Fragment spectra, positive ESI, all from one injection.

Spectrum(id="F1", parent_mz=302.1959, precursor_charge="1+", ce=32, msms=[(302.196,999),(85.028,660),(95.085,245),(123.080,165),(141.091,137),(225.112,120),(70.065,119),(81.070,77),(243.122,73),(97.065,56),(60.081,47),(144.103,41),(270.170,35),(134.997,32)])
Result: Lipid: CAR 8:1;O (C15H27NO5, [M+H]+). Only the carbons, unsaturation and extra oxygens of the chain are known. Retention time: 330 s.
Peak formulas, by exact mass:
60.081 C3H10N+
70.065 C4H8N+
81.070 C6H9+
85.028 C4H5O2+
95.085 C7H11+
97.065 C6H9O+
123.080 C8H11O+ loss of C7H17NO4
141.091 C8H13O2+ loss of C7H15NO3
144.103 C7H14NO2+ loss of C8H14O3
225.112 C12H17O4+ loss of C3H11NO
243.122 C12H19O5+ loss of C3H9N
270.170 C14H24NO4+ loss of CH4O
302.196 precursor

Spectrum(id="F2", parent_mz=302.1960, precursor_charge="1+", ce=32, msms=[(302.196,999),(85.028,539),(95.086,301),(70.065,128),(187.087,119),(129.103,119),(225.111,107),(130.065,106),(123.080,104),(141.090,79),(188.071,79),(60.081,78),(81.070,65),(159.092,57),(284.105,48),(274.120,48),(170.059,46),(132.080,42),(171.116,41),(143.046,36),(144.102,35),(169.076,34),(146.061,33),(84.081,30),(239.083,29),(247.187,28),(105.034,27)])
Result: acylcarnitine; CAR 8:1;O; C15H27NO5; [M+H]+. Retention time: 326 s.
Peak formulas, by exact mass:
60.081 C3H10N+
70.065 C4H8N+
81.070 C6H9+
84.081 C5H10N+
85.028 C4H5O2+
95.086 C7H11+
105.034 C7H5O+ loss of C8H23NO4
123.080 C8H11O+ loss of C7H17NO4
130.065 C9H8N+ loss of C6H20O5
132.080 C9H10N+ loss of C6H18O5
144.102 C7H14NO2+ loss of C8H14O3
146.061 C9H8NO+ loss of C6H20O4
302.196 precursor

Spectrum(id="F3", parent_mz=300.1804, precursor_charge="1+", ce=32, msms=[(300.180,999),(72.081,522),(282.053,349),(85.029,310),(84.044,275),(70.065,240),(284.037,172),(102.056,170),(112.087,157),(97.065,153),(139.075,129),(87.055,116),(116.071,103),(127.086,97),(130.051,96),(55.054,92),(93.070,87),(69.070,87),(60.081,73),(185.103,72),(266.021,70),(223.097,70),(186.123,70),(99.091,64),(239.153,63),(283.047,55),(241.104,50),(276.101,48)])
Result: CAR 8:2;O, C15H25NO5, [M+H]+; acylcarnitine by its class-specific fragments. Retention time: 337 s.
Peak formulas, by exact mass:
55.054 C4H7+
60.081 C3H10N+
69.070 C5H9+
70.065 C4H8N+
72.081 C4H10N+
84.044 C4H6NO+
85.029 C4H5O2+
93.070 C7H9+
97.065 C6H9O+
102.056 C4H8NO2+ loss of C11H18O3
116.071 C5H10NO2+ loss of C10H16O3
139.075 C8H11O2+ loss of C7H15NO3
223.097 C12H15O4+ loss of C3H11NO
300.180 precursor

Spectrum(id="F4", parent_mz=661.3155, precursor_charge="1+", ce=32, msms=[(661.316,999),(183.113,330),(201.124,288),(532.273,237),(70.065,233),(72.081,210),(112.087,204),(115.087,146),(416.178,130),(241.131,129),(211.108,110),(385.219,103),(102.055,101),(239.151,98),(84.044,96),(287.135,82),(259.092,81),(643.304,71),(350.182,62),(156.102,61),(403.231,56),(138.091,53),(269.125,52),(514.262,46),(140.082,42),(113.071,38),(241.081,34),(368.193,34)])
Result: Ion C26H45N8O12+, likely [M+H]+ of C26H44N8O12; structure open. Retention time: 333 s.
Peak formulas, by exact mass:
70.065 C4H8N+
72.081 C4H10N+
84.044 C4H6NO+
102.055 C4H8NO2+
112.087 C5H10N3+
113.071 C5H9N2O+
115.087 C5H11N2O+
138.091 C8H12NO+
140.082 C6H10N3O+
156.102 C8H14NO2+
183.113 C9H15N2O2+
201.124 C9H17N2O3+
211.108 C10H15N2O3+
239.151 C11H19N4O2+
241.081 C8H11N5O4+•
241.131 C12H19NO4+•
259.092 C10H15N2O6+
287.135 C11H19N4O5+
368.193 C16H26N5O5+
403.231 C16H31N6O6+
532.273 C21H38N7O9+ loss of C5H7NO3
643.304 C26H43N8O11+ loss of H2O
661.316 precursor

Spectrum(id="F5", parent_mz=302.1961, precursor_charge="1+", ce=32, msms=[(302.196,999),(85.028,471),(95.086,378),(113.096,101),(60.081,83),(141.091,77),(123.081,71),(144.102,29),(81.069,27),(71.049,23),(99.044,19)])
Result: CAR 8:1;O, C15H27NO5, [M+H]+; acylcarnitine by its class-specific fragments. Retention time: 335 s.
Peak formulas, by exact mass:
60.081 C3H10N+
71.049 C4H7O+
81.069 C6H9+
85.028 C4H5O2+
95.086 C7H11+
99.044 C5H7O2+
113.096 C7H13O+ loss of C8H15NO4
123.081 C8H11O+ loss of C7H17NO4
141.091 C8H13O2+ loss of C7H15NO3
144.102 C7H14NO2+ loss of C8H14O3
302.196 precursor

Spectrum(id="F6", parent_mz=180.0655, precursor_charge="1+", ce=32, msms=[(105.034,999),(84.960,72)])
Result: The ion is C9H10NO3+. Class: Benzene and substituted derivatives. Retention time: 330 s.
Peak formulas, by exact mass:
105.034 C7H5O+ loss of C2H5NO2

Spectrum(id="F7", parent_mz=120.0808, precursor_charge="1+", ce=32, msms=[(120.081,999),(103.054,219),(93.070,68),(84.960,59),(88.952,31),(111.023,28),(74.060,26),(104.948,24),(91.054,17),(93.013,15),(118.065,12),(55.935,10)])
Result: The ion is C8H10N+. Possibly formed in the source. Retention time: 336 s.
Peak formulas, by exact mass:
91.054 C7H7+ loss of CH3N
93.070 C7H9+ loss of HCN
103.054 C8H7+ loss of NH3
120.081 precursor

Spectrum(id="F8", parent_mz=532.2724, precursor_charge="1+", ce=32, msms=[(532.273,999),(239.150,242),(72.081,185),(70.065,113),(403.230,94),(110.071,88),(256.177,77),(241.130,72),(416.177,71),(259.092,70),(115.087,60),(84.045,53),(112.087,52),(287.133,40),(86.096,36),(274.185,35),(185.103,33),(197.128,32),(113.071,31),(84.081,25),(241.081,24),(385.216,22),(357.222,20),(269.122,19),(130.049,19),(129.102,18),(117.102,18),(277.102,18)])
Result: The ion is C21H38N7O9+. Class: Polypeptides. Retention time: 333 s.
Peak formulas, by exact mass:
70.065 C4H8N+
72.081 C4H10N+
84.045 C4H6NO+
84.081 C5H10N+
86.096 C5H12N+
110.071 C5H8N3+
112.087 C5H10N3+
113.071 C5H9N2O+
115.087 C5H11N2O+
117.102 C5H13N2O+
129.102 C6H13N2O+
130.049 C5H8NO3+
185.103 C7H13N4O2+
197.128 C10H17N2O2+
239.150 C11H19N4O2+
241.081 C8H11N5O4+•
241.130 C10H17N4O3+
256.177 C11H22N5O2+
259.092 C10H15N2O6+
269.122 C10H21O8+
287.133 C10H23O9+
403.230 C16H31N6O6+ loss of C5H7NO3
416.177 C16H26N5O8+ loss of C5H12N2O
532.273 precursor

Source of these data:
Mass spectrometer: Thermo Q Exactive HF-X Orbitrap
Run type: pooled QC
Run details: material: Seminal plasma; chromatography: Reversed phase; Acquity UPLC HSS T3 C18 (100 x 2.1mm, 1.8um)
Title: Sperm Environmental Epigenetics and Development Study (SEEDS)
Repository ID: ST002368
